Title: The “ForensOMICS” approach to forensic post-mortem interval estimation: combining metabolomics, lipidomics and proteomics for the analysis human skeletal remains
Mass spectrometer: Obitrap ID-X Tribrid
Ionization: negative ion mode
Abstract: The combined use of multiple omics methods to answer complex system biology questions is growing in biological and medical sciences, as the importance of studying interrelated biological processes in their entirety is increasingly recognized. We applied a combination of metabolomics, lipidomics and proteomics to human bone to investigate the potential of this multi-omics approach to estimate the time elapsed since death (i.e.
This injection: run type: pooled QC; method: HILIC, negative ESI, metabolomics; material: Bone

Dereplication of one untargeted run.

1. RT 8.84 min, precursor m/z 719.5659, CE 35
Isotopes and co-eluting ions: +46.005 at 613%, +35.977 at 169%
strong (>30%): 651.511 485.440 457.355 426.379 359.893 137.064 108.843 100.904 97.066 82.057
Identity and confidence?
No confident match or formula.

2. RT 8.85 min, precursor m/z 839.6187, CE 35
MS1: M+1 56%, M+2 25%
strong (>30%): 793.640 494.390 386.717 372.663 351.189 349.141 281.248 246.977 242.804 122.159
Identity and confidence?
Unknown.

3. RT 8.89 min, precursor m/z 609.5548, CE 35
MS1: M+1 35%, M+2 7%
strong (>30%): 563.550 [C36H71N2O2- loss of CH2O2]
medium (5-30%): 544.881 407.816 329.132 326.325 325.321 [C20H41N2O-] 297.290 [C18H37N2O-] 200.966 196.806 132.972
Best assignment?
Composition C37H73N2O4-; not identified further.
